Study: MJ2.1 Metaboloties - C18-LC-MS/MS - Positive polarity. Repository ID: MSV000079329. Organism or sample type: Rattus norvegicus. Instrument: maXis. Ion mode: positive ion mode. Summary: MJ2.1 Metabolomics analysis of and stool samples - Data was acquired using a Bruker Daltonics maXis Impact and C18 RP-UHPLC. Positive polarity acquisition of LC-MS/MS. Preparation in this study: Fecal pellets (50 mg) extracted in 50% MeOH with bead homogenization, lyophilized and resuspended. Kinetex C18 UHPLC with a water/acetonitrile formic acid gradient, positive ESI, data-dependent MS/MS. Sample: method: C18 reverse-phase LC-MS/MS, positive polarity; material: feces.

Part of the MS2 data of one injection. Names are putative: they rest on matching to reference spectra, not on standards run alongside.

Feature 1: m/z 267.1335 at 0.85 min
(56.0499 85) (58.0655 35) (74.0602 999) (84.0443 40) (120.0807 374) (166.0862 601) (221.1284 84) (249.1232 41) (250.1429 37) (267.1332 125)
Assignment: [M+H]+, C13H18N2O4, CC(O)C(N)C(=O)NC(Cc1ccccc1)C(=O)O, H-Thr-Phe-OH [level 2].
Assigned peaks: 267.1332 = C13H19N2O4+ precursor; 249.1232 = C13H17N2O3+; 221.1284 = C12H17N2O2+; 166.0862 = C9H12NO2+ (*NC(Cc1ccccc1)C(=O)O); 120.0807 = C8H10N+ phenylalanine immonium; 84.0443 = C4H6NO+; 74.0602 = C3H8NO+; 58.0655 = C3H8N+; 56.0499 = C3H6N+

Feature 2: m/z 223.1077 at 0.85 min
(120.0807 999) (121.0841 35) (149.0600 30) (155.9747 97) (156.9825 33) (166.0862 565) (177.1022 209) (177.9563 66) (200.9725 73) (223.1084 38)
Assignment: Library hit: Glycyl-L-phenylalanine; C11H14N2O3; [M+H]+; NCC(=O)NC(Cc1ccccc1)C(=O)O. Compound class: Organic acids and derivatives > Carboxylic acids and derivatives.
Assigned peaks: 223.1084 = C11H15N2O3+ precursor; 177.1022 = C10H13N2O+; 166.0862 = C9H12NO2+ (*NC(Cc1ccccc1)C(=O)O); 149.0600 = C9H9O2+ (*C(Cc1ccccc1)C(=O)O); 120.0807 = C8H10N+ phenylalanine immonium

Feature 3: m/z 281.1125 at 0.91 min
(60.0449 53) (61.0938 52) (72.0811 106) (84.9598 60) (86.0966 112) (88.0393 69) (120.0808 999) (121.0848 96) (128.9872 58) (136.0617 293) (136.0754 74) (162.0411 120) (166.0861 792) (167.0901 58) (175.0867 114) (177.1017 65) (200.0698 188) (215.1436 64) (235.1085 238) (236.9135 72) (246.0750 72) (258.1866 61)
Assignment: C13H16N2O5, [M+H]+: Asp-Phe or an isomer (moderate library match). NC(CC(=O)O)C(=O)NC(Cc1ccccc1)C(=O)O. (Organic acids and derivatives > Carboxylic acids and derivatives).
Assigned peaks: 246.0750 = C13H12NO4+; 235.1085 = C12H15N2O3+; 200.0698 = C12H10NO2+; 175.0867 = C10H11N2O+; 166.0861 = C9H12NO2+; 120.0808 = C8H10N+; 88.0393 = C3H6NO2+

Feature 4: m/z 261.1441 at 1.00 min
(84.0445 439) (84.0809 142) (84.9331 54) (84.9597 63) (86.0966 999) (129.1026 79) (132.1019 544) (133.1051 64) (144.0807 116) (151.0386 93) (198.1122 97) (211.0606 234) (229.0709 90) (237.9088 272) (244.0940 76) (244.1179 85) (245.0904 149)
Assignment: Likely formula C11H20N2O5 ([M+H]+, ion C11H21N2O5+). (p = 0.93).
Candidates for C11H20N2O5 [M+H]+, with the chance of each: gamma-Glutamylleucine, CC(C)CC(NC(=O)CCC(N)C(=O)O)C(=O)O 19%; gamma-Glu-Ile, CCC(C)C(NC(=O)CCC(N)C(=O)O)C(=O)O 11%; Glu-Leu, CC(C)CC(NC(=O)C(N)CCC(=O)O)C(=O)O 9%; none of these 61%
Assigned peaks: 244.1179 = C11H18NO5+; 198.1122 = C10H16NO3+; 151.0386 = C8H7O3+; 144.0807 = C10H10N+; 132.1019 = C6H14NO2+; 129.1026 = C6H13N2O+; 86.0966 = C5H12N+; 84.0809 = C5H10N+; 84.0445 = C4H6NO+

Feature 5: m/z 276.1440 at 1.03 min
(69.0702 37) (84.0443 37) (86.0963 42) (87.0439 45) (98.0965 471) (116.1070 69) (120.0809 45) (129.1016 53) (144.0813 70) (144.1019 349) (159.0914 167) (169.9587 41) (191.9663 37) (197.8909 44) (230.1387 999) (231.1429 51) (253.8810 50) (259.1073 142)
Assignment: Likely formula C12H21NO6 ([M+H]+, ion C12H22NO6+). Class: Carboxylic acids and derivatives. (p = 0.98).
Assigned peaks: 230.1387 = C11H20NO4+; 144.1019 = C7H14NO2+; 144.0813 = C10H10N+; 120.0809 = C8H10N+; 116.1070 = C6H14NO+; 98.0965 = C6H12N+; 87.0439 = C4H7O2+; 86.0963 = C5H12N+

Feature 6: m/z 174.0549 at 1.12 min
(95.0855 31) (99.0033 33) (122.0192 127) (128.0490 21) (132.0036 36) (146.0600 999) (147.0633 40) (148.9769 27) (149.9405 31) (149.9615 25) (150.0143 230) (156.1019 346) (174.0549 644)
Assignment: Likely formula C10H7NO2 ([M+H]+, ion C10H8NO2+). (p = 0.98).
Candidates for C10H7NO2 [M+H]+, with the chance of each: 2-quinolinecarboxylic acid, O=C(O)c1ccc2ccccc2n1 38%; none of these 62%
Assigned peaks: 174.0549 = C10H8NO2+ precursor; 146.0600 = C9H8NO+

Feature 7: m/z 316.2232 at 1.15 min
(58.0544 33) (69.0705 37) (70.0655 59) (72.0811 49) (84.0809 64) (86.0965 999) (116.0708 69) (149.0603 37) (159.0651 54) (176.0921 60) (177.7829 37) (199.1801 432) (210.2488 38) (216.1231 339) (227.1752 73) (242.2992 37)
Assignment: Likely formula C15H29N3O4 ([M+H]+, ion C15H30N3O4+). Class: Polypeptides. (p = 0.95).
Candidates for C15H29N3O4 [M+H]+, with the chance of each: Ile-Ile-Ala, CCC(C)C(N)C(=O)NC(C(=O)NC(C)C(=O)O)C(C)CC 8%; Leu-Leu-Ala, CC(C)CC(N)C(=O)NC(CC(C)C)C(=O)NC(C)C(=O)O 6%; Ile-Leu-Ala, CCC(C)C(N)C(=O)NC(CC(C)C)C(=O)NC(C)C(=O)O 6%; Leu-Ile-Ala, CCC(C)C(NC(=O)C(N)CC(C)C)C(=O)NC(C)C(=O)O 5%; none of these 75%
Assigned peaks: 227.1752 = C12H23N2O2+; 216.1231 = C10H18NO4+; 199.1801 = C11H23N2O+; 176.0921 = C7H14NO4+; 159.0651 = C7H11O4+; 116.0708 = C5H10NO2+; 86.0965 = C5H12N+; 84.0809 = C5H10N+; 72.0811 = C4H10N+; 70.0655 = C4H8N+

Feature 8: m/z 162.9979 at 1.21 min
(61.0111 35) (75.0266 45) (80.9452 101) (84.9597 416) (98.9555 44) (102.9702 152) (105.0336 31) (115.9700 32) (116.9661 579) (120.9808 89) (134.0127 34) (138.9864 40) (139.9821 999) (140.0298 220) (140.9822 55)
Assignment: Unassigned.

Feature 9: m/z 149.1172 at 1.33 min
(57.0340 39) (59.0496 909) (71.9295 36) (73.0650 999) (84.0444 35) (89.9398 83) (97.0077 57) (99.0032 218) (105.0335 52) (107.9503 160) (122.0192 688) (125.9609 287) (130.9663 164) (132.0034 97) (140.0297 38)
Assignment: Likely formula C7H16O3 ([M+H]+, ion C7H17O3+). Class: Organooxygen compounds. (p = 0.94).
Assigned peaks: 73.0650 = C4H9O+; 59.0496 = C3H7O+

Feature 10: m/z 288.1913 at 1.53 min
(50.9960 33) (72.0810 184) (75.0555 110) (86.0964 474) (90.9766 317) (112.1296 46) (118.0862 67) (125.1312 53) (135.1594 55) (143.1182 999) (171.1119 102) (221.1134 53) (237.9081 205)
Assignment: Likely formula C13H25N3O4 ([M+H]+, ion C13H26N3O4+). (p = 0.95).
Candidates for C13H25N3O4 [M+H]+, with the chance of each: Gly-Ile-Val, CCC(C)C(NC(=O)CN)C(=O)NC(C(=O)O)C(C)C 23%; Gly-Leu-Val, CC(C)CC(NC(=O)CN)C(=O)NC(C(=O)O)C(C)C 7%; none of these 70%
Assigned peaks: 171.1119 = C8H15N2O2+; 143.1182 = C7H15N2O+; 118.0862 = C5H12NO2+; 86.0964 = C5H12N+; 75.0555 = C2H7N2O+; 72.0810 = C4H10N+

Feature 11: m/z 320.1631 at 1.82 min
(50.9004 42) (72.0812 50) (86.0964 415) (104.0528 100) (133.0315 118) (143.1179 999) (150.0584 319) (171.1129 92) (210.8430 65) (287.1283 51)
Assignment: Likely formula C13H25N3O4S ([M+H]+, ion C13H26N3O4S+). (p = 0.95).
Candidates for C13H25N3O4S [M+H]+, with the chance of each: Gly-Ile-Met, CCC(C)C(NC(=O)CN)C(=O)NC(CCSC)C(=O)O 17%; none of these 83%
Assigned peaks: 171.1129 = C8H15N2O2+; 150.0584 = C5H12NO2S+; 143.1179 = C7H15N2O+; 133.0315 = C5H9O2S+; 104.0528 = C4H10NS+; 86.0964 = C5H12N+; 72.0812 = C4H10N+

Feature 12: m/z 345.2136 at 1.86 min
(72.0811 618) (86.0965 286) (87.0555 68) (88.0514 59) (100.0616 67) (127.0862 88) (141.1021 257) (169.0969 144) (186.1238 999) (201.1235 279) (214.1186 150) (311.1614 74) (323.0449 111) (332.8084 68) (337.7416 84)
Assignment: Likely formula C15H28N4O5 ([M+H]+, ion C15H29N4O5+). (p = 0.94).
Candidates for C15H28N4O5 [M+H]+, with the chance of each: Asn-Val-Ile, CCC(C)C(NC(=O)C(NC(=O)C(N)CC(N)=O)C(C)C)C(=O)O 11%; Asn-Val-Leu, CC(C)CC(NC(=O)C(NC(=O)C(N)CC(N)=O)C(C)C)C(=O)O 5%; none of these 84%
Assigned peaks: 214.1186 = C9H16N3O3+; 201.1235 = C9H17N2O3+; 186.1238 = C8H16N3O2+; 169.0969 = C8H13N2O2+; 141.1021 = C7H13N2O+; 127.0862 = C6H11N2O+; 87.0555 = C3H7N2O+; 86.0965 = C5H12N+; 72.0811 = C4H10N+
